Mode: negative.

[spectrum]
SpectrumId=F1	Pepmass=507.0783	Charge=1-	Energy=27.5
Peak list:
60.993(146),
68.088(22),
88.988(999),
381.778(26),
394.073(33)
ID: Best ion formula, uncertain: C22H19O14-. (p = 0.89).
Peaks:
60.993: CHO3-
88.988: C2HO4-

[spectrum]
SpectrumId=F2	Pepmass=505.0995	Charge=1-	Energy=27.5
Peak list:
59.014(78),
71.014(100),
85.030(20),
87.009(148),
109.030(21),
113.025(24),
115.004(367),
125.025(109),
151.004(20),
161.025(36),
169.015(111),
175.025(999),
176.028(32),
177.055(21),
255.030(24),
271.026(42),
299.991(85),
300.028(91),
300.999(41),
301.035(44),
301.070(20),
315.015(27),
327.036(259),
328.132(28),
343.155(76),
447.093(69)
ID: Best ion formula, uncertain: C23H21O13-. (p = 0.90).
Peaks:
59.014: C2H3O2-
71.014: C3H3O2-
87.009: C3H3O3-
115.004: C4H3O4-
125.025: C6H5O3-
169.015: C7H5O5-
175.025: C6H7O6-
301.035: C15H9O7-
327.036: C13H11O10-
447.093: C21H19O11-

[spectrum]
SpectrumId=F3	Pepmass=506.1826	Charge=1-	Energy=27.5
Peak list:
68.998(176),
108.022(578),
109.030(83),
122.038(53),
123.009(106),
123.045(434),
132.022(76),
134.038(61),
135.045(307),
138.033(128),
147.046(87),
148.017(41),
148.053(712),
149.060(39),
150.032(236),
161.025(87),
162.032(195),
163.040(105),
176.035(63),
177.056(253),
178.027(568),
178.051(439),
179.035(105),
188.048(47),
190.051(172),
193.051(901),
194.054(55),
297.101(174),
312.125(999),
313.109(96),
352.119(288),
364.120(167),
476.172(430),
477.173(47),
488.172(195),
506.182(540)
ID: Ion formula C28H28NO8-; adduct and structure open. (p = 1.00).
Peaks:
68.998: C3HO2-
108.022: C6H4O2-•
109.030: C6H5O2-
123.045: C7H7O2-
135.045: C8H7O2-
138.033: C7H6O3-•
147.046: C9H7O2-
148.053: C9H8O2-•
150.032: C8H6O3-•
161.025: C9H5O3-
162.032: C9H6O3-•
163.040: C9H7O3-
176.035: C9H6NO3-
177.056: C10H9O3-
178.027: C9H6O4-•
178.051: C9H8NO3-
179.035: C9H7O4-
190.051: C10H8NO3-
193.051: C10H9O4-
297.101: C17H15NO4-•
312.125: C18H18NO4-
313.109: C18H17O5-
352.119: C20H18NO5-
364.120: C21H18NO5-
476.172: C27H26NO7-
488.172: C28H26NO7-
506.182: precursor

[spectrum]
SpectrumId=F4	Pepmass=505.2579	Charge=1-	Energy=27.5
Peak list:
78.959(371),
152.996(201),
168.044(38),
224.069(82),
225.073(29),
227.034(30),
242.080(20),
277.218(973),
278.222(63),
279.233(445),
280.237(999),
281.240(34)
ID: lysophosphatidylglycerol; LPG 18:3; C24H43O9P; [M-H]-.
Peaks:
78.959: O3P-
152.996: C3H6O5P-
277.218: C18H29O2-
279.233: C18H31O2-

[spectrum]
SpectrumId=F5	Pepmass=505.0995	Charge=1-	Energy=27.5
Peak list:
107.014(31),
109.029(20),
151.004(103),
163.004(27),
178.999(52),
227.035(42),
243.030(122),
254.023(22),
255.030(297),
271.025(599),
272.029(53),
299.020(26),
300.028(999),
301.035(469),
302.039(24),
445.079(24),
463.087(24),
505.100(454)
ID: [M-H]-, C23H22O13, CC(=O)OCC1OC(Oc2c(-c3ccc(O)c(O)c3)oc3cc(O)cc(O)c3c2=O)C(O)C(O)C1O, Quercetin-3-O-glucosyl-6''-acetate [level 2] Regioisomers cannot be ruled out by MS2.
Peaks:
227.035: C13H7O4-
243.030: C13H7O5-
300.028: C15H8O7-•
301.035: C15H9O7-
505.100: precursor

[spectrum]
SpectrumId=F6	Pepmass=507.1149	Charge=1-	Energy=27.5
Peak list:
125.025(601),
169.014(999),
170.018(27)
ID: C23H23O13-; most likely C23H24O13 as [M-H]-. No structure assigned. (p = 0.99).
Peaks:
125.025: C6H5O3-
169.014: C7H5O5-

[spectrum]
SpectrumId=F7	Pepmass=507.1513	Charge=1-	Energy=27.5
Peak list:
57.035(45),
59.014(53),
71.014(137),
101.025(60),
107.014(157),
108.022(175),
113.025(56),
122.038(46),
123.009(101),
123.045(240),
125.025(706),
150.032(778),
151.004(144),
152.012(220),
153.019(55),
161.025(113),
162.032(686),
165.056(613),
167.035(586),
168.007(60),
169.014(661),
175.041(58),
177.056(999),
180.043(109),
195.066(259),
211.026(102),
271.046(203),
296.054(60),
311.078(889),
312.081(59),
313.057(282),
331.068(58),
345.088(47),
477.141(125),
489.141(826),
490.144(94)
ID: C24H27O12-; most likely C24H28O12 as [M-H]-. No structure assigned. (p = 1.00).
Chance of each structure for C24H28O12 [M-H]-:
COc1cc(C(=O)OCC2OC(Oc3ccc(C(O)=CCO)cc3OC)C(O)C(O)C2O)ccc1O (in silico) 10%
COc1cc(C(=O)OCC2OC3OC(CO)C(c4ccc(O)c(OC)c4)OC3C(O)C2O)ccc1O (in silico) 3%
none of these 87%
Peaks:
57.035: C3H5O-
59.014: C2H3O2-
71.014: C3H3O2-
101.025: C4H5O3-
108.022: C6H4O2-•
113.025: C5H5O3-
123.045: C7H7O2-
125.025: C6H5O3-
150.032: C8H6O3-•
152.012: C7H4O4-•
153.019: C7H5O4-
161.025: C9H5O3-
162.032: C9H6O3-•
165.056: C9H9O3-
167.035: C8H7O4-
169.014: C7H5O5-
175.041: C10H7O3-
177.056: C10H9O3-
180.043: C9H8O4-•
195.066: C10H11O4-
211.026: C9H7O6-
271.046: C11H11O8-
311.078: C14H15O8-
313.057: C13H13O9-
331.068: C13H15O10-
477.141: C23H25O11-
489.141: C24H25O11-

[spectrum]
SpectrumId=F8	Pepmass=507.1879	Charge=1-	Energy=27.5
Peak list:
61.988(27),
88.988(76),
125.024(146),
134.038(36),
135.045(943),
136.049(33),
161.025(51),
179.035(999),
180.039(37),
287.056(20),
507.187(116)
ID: C25H31O11-; most likely C25H32O11 as [M-H]-. No structure assigned. (p = 0.98).
Chance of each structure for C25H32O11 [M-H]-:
CC(C)(O)C1CC=C(C(=O)OCC2OC(Oc3ccc(C=CC(=O)O)cc3O)C(O)C(O)C2O)CC1 (in silico) 7%
C=CC(C)(O)CCC=C(C)C(=O)OCC1OC(Oc2ccc(C=CC(=O)O)cc2O)C(O)C(O)C1O (in silico) 3%
CC(C)(O)C1CC=C(C(=O)OCC2OC(Oc3cc(C=CC(=O)O)ccc3O)C(O)C(O)C2O)CC1 (in silico) 3%
none of these 87%
Peaks:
88.988: C2HO4-
125.024: C6H5O3-
135.045: C8H7O2-
161.025: C9H5O3-
179.035: C9H7O4-
507.187: precursor

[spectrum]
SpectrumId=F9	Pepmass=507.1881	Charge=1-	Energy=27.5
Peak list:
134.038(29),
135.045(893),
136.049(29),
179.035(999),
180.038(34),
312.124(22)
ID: C25H31O11-; most likely C25H32O11 as [M-H]-. No structure assigned. (p = 0.99).
Chance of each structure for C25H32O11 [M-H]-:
CC(C)(O)C1CC=C(C(=O)OCC2OC(Oc3ccc(C=CC(=O)O)cc3O)C(O)C(O)C2O)CC1 (in silico) 7%
C=CC(C)(O)CCC=C(C)C(=O)OCC1OC(Oc2ccc(C=CC(=O)O)cc2O)C(O)C(O)C1O (in silico) 3%
CC(C)(O)C1CC=C(C(=O)OCC2OC(Oc3cc(C=CC(=O)O)ccc3O)C(O)C(O)C2O)CC1 (in silico) 3%
none of these 87%
Peaks:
135.045: C8H7O2-
179.035: C9H7O4-

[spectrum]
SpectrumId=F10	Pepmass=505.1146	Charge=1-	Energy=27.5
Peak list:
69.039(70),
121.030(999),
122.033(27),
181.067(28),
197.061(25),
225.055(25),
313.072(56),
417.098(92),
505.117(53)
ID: Best ion formula, uncertain: C27H21O10-. (p = 0.66).
Peaks:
121.030: C7H5O2-
313.072: C17H13O6-
417.098: C24H17O7-
505.117: precursor

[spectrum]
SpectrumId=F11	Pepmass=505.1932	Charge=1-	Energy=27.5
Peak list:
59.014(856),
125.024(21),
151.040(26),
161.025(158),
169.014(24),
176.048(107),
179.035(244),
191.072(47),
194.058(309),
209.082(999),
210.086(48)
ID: Ion formula C22H33O13-; adduct and structure open. (p = 0.93).
Peaks:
59.014: C2H3O2-
161.025: C9H5O3-
176.048: C10H8O3-•
179.035: C9H7O4-
191.072: C11H11O3-
194.058: C10H10O4-•
209.082: C11H13O4-

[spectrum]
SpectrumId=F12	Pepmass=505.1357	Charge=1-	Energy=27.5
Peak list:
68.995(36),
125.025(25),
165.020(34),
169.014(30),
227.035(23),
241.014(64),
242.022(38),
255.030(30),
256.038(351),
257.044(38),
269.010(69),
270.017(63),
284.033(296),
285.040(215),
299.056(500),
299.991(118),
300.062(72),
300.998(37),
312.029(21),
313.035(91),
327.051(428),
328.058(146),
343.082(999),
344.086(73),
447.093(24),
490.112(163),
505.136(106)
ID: C24H25O12-; most likely C24H26O12 as [M-H]-. No structure assigned. Likely class: Flavonoids. (p = 0.99).
Peaks:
256.038: C14H8O5-•
284.033: C15H8O6-•
285.040: C15H9O6-
299.056: C16H11O6-
313.035: C16H9O7-
327.051: C17H11O7-
328.058: C17H12O7-•
343.082: C18H15O7-
490.112: C23H22O12-•
505.136: precursor

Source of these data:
Species named by the depositors: Persicaria chinensis
Acquired on: Q Exactive
Data set: Reference metabolome of Persicaria chinensis, several tissues, redundant spectra removed
